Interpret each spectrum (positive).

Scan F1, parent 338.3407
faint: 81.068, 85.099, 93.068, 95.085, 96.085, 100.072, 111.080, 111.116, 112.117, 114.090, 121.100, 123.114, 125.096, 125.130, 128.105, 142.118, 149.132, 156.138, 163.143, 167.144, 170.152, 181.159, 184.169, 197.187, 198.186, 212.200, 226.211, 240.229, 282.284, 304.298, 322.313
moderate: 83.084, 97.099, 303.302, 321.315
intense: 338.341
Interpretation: C22H44NO+; most likely C22H43NO as [M+H]+. No structure assigned. Likely class: Fatty Acyls. It comes off at 471 s.
Peaks: 83.084 C6H11+ | 93.068 C7H9+ | 95.085 C7H11+ | 97.099 C7H13+ | 111.080 C7H11O+ | 111.116 C8H15+ | 114.090 C6H12NO+ | 121.100 C9H13+ | 125.096 C8H13O+ | 149.132 C11H17+ | 156.138 C9H18NO+ | 170.152 C10H20NO+ | 184.169 C11H22NO+ | 212.200 C13H26NO+ | 303.302 C22H39+ (H2O + NH3 lost) | 304.298 C21H38N+ (CH6O lost) | 321.315 C22H41O+ (NH3 lost) | 338.341 C22H44NO+ precursor

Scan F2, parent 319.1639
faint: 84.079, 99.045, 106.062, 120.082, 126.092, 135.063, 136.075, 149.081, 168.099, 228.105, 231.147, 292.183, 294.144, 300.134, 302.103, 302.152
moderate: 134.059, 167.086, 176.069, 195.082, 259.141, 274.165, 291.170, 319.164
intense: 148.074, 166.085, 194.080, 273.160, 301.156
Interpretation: C17H23N2O4+; most likely C17H22N2O4 as [M+H]+. No structure assigned. It comes off at 166 s.
Peaks: 84.079 C5H10N+ | 134.059 C8H8NO+ | 148.074 C9H10NO+ | 166.085 C9H12NO2+ | 176.069 C10H10NO2+ | 194.080 C10H12NO3+ | 259.141 C15H19N2O2+ (C2H4O2 lost) | 273.160 C16H21N2O2+ (CH2O2 lost) | 291.170 C16H23N2O3+ (CO lost) | 319.164 C17H23N2O4+ precursor

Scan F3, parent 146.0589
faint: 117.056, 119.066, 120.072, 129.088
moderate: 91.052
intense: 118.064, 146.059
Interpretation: The ion is C9H8NO+. It comes off at 157 s.
Peaks: 117.056 C8H7N+• | 118.064 C8H8N+ (CO lost) | 146.059 C9H8NO+ precursor

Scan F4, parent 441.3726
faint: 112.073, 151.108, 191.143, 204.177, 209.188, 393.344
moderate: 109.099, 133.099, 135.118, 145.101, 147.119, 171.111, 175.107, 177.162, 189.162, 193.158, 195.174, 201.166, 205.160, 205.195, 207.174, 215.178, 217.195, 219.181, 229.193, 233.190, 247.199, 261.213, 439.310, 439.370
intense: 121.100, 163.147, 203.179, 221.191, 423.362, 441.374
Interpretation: The ion is C30H49O2+. It comes off at 336 s.
Peaks: 121.100 C9H13+ | 145.101 C11H13+ | 163.147 C12H19+ | 177.162 C13H21+ | 189.162 C14H21+ | 191.143 C13H19O+ | 193.158 C13H21O+ | 195.174 C13H23O+ | 203.179 C15H23+ | 205.195 C15H25+ | 207.174 C14H23O+ | 209.188 C14H25O+ | 215.178 C16H23+ | 229.193 C17H25+ | 233.190 C16H25O+ | 423.362 C30H47O+ (H2O lost) | 441.374 C30H49O2+ precursor

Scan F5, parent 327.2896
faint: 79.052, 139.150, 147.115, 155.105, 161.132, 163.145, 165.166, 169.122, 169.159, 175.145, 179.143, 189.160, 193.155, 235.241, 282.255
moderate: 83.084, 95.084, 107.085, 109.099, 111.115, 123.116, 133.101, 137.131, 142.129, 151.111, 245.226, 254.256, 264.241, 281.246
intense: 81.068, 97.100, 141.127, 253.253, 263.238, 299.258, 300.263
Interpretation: C20H39O3+; most likely C20H38O3 as [M+H]+. No structure assigned. It comes off at 425 s.
Structure candidates for C20H38O3 [M+H]+, most likely first: ethyl 10-oxooctadecanoate, CCCCCCCCC(=O)CCCCCCCCC(=O)OCC (0.25) | something else (0.75)
Peaks: 81.068 C6H9+ | 83.084 C6H11+ | 95.084 C7H11+ | 97.100 C7H13+ | 107.085 C8H11+ | 109.099 C8H13+ | 123.116 C9H15+ | 133.101 C10H13+ | 137.131 C10H17+ | 141.127 C9H17O+ | 147.115 C11H15+ | 151.111 C10H15O+ | 155.105 C9H15O2+ | 161.132 C12H17+ | 169.122 C10H17O2+ | 179.143 C12H19O+ | 235.241 C17H31+ (C3H8O3 lost) | 245.226 C18H29+ (C2H10O3 lost) | 281.246 C18H33O2+ (C2H6O lost) | 299.258 C18H35O3+ (C2H4 lost)

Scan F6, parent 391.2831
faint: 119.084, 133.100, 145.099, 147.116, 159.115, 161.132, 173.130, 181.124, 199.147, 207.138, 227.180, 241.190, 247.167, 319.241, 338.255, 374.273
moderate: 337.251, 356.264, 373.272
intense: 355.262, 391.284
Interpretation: The ion is C24H39O4+. May be an in-source fragment. It comes off at 226 s.
Peaks: 133.100 C10H13+ | 147.116 C11H15+ | 159.115 C12H15+ | 161.132 C12H17+ | 173.130 C13H17+ | 199.147 C15H19+ | 247.167 C16H23O2+ | 319.241 C24H31+ (H8O4 lost) | 337.251 C24H33O+ (3 H2O lost) | 355.262 C24H35O2+ (2 H2O lost) | 373.272 C24H37O3+ (H2O lost) | 391.284 C24H39O4+ precursor

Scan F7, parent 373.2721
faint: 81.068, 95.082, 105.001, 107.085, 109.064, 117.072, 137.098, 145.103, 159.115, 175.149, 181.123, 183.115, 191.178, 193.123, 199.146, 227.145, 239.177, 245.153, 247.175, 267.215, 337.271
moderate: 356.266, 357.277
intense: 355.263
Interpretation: The ion is C24H37O3+. It comes off at 222 s.
Peaks: 159.115 C12H15+ | 191.178 C14H23+ | 199.146 C15H19+ | 239.177 C18H23+ | 355.263 C24H35O2+ (H2O lost)

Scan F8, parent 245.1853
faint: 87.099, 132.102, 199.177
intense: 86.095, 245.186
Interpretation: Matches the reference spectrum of Leucylleucine. Formula C12H24N2O3, ion [M+H]+, structure CC(C)CC(N)C(=O)NC(CC(C)C)C(=O)O. The isomer H-Leu-Ile-OH (CCC(C)C(NC(=O)C(N)CC(C)C)C(=O)O) fits about as well. It comes off at 140 s.
Peaks: 86.095 C5H12N+ | 132.102 C6H14NO2+ | 245.186 C12H25N2O3+ precursor

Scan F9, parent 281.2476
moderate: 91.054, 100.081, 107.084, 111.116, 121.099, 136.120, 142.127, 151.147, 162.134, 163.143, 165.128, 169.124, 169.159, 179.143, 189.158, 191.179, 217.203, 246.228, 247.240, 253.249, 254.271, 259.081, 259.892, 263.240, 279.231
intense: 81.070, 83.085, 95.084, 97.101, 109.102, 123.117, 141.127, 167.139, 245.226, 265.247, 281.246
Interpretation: The ion is C18H33O2+. It comes off at 343 s.
Peaks: 81.070 C6H9+ | 83.085 C6H11+ | 91.054 C7H7+ | 95.084 C7H11+ | 97.101 C7H13+ | 109.102 C8H13+ | 111.116 C8H15+ | 121.099 C9H13+ | 123.117 C9H15+ | 141.127 C9H17O+ | 151.147 C11H19+ | 165.128 C11H17O+ | 179.143 C12H19O+ | 191.179 C14H23+ (C4H10O2 lost) | 245.226 C18H29+ (2 H2O lost) | 253.249 C17H33O+ (CO lost) | 281.246 C18H33O2+ precursor

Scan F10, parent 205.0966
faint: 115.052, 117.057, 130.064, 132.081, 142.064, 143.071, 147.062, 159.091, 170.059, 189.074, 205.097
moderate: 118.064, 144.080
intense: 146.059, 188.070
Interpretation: Level 2: Tryptophan | C11H12N2O2 | [M+H]+ | NC(Cc1c[nH]c2ccccc12)C(=O)O Ambiguous: O=C(O)CNCc1c[nH]c2ccccc12 fits too. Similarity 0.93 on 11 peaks. It comes off at 56 s.
Peaks: 115.052 C9H7+ (C2H6N2O2 lost) | 118.064 C8H8N+ (C3H5NO2 lost) | 130.064 C9H8N+ (C2H5NO2 lost) | 132.081 C9H10N+ (C2H3NO2 lost) | 142.064 C10H8N+ (CH5NO2 lost) | 144.080 C10H10N+ (CH3NO2 lost) | 146.059 C9H8NO+ (C2H5NO lost) | 159.091 C10H11N2+ (CH2O2 lost) | 170.059 C11H8NO+ (H2O + NH3 lost) | 188.070 C11H10NO2+ (NH3 lost) | 205.097 C11H13N2O2+ precursor

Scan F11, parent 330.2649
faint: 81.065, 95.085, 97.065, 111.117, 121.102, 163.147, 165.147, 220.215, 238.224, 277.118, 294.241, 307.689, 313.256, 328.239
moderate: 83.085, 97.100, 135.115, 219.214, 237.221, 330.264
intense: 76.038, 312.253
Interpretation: Formula C18H35NO4, ion [M+H]+. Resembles 3-hydroxyhexadecanoyl glycine (CCCCCCCCCCCCCC(O)CC(=O)NCC(=O)O) but not peak for peak; possibly an isomer. The spectrum does not place double bonds or branches. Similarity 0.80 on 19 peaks. It comes off at 300 s.
Peaks: 76.038 C2H6NO2+ | 83.085 C6H11+ | 95.085 C7H11+ | 97.065 C6H9O+ | 97.100 C7H13+ | 111.117 C8H15+ | 135.115 C10H15+ | 163.147 C12H19+ | 237.221 C16H29O+ (C2H7NO3 lost) | 294.241 C18H32NO2+ (2 H2O lost) | 312.253 C18H34NO3+ (H2O lost) | 330.264 C18H36NO4+ precursor

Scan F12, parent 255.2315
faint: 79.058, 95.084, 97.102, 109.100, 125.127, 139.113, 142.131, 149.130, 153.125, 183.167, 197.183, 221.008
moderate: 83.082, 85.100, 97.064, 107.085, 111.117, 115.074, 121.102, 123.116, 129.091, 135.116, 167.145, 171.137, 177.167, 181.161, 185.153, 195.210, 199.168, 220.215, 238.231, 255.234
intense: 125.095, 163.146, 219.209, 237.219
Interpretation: The ion is C16H31O2+. It comes off at 280 s.
Peaks: 85.100 C6H13+ | 97.064 C6H9O+ | 107.085 C8H11+ | 109.100 C8H13+ | 111.117 C8H15+ | 115.074 C6H11O2+ | 123.116 C9H15+ | 125.095 C8H13O+ | 129.091 C7H13O2+ | 135.116 C10H15+ | 171.137 C10H19O2+ (C6H12 lost) | 185.153 C11H21O2+ (C5H10 lost) | 195.210 C14H27+ (C2H4O2 lost) | 199.168 C12H23O2+ (C4H8 lost) | 219.209 C16H27+ (2 H2O lost) | 237.219 C16H29O+ (H2O lost)

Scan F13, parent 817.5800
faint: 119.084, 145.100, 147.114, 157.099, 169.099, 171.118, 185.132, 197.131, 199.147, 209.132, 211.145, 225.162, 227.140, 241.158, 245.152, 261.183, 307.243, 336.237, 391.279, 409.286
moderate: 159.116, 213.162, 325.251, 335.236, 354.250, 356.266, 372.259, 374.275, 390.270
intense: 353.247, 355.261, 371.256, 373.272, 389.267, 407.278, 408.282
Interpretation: The ion is C48H81O10+. It comes off at 187 s.
Structure candidates for C24H40O5 [2M+H]+, most likely first: cholic acid, CC(CCC(=O)O)C1CCC2C3C(O)CC4CC(O)CCC4(C)C3CC(O)C12C (0.30) | 1,3,12-Trihydroxycholan-24-oic acid, CC(CCC(=O)O)C1CCC2C3CCC4CC(O)CC(O)C4(C)C3CC(O)C12C (0.06) | 6a,12a-Dihydroxylithocholic acid, CC(CCC(=O)O)C1CCC2C3CC(O)C4CC(O)CCC4(C)C3CC(O)C12C (0.06) | Cygnocholic acid, CC(CCC(=O)O)C1CC(O)C2C3C(O)CC4CC(O)CCC4(C)C3CCC12C (0.04) | Muricholic acid, CC(CCC(=O)O)C1CCC2C3C(O)C(O)C4CC(O)CCC4(C)C3CCC12C (0.04) | something else (0.50)
Peaks: 119.084 C9H11+ | 145.100 C11H13+ | 157.099 C12H13+ | 159.116 C12H15+ | 169.099 C13H13+ | 185.132 C14H17+ | 197.131 C15H17+ | 199.147 C15H19+ | 209.132 C16H17+ | 213.162 C16H21+ | 225.162 C17H21+ | 227.140 C16H19O+ | 241.158 C17H21O+ | 245.152 C16H21O2+ | 261.183 C17H25O2+ | 325.251 C23H33O+ | 335.236 C24H31O+ | 353.247 C24H33O2+ | 355.261 C24H35O2+ | 371.256 C24H35O3+ | 373.272 C24H37O3+ | 389.267 C24H37O4+ | 407.278 C24H39O5+

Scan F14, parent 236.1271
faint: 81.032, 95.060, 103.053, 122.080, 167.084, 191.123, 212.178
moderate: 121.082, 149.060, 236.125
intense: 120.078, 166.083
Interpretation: Level 2: Phe-C4:0 | C13H17NO3 | [M+H]+ | CCCC(=O)NC(Cc1ccccc1)C(=O)O. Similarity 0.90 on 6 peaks. It comes off at 172 s.
Peaks: 103.053 C8H7+ | 236.125 C13H18NO3+ precursor

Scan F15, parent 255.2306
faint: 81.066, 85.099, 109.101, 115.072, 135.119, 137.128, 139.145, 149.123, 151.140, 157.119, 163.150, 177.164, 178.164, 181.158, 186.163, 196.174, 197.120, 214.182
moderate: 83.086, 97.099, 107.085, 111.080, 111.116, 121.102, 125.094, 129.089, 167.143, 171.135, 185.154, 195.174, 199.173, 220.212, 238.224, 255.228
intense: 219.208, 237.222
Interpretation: The ion is C16H31O2+. Likely class: Lactones. It comes off at 376 s.
Structure candidates for C16H30O2 [M+H]+, most likely first: 5-hexadecanolide, CCCCCCCCCCCC1CCCC(=O)O1 (0.34) | something else (0.66)
Peaks: 83.086 C6H11+ | 107.085 C8H11+ | 109.101 C8H13+ | 111.080 C7H11O+ | 111.116 C8H15+ | 125.094 C8H13O+ | 129.089 C7H13O2+ | 167.143 C11H19O+ (C5H12O lost) | 177.164 C13H21+ (C3H10O2 lost) | 181.158 C12H21O+ (C4H10O lost) | 185.154 C11H21O2+ (C5H10 lost) | 195.174 C13H23O+ (C3H8O lost) | 219.208 C16H27+ (2 H2O lost) | 255.228 C16H31O2+ precursor

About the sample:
Organism: Homo sapiens
Acquired on: maXis
Method: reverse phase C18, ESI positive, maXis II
Extract: methanol-water (1:1)
Material: feces
Clinical group: healthy
Dataset: twin study
Keywords: fecal, NAFLD, twins
Repository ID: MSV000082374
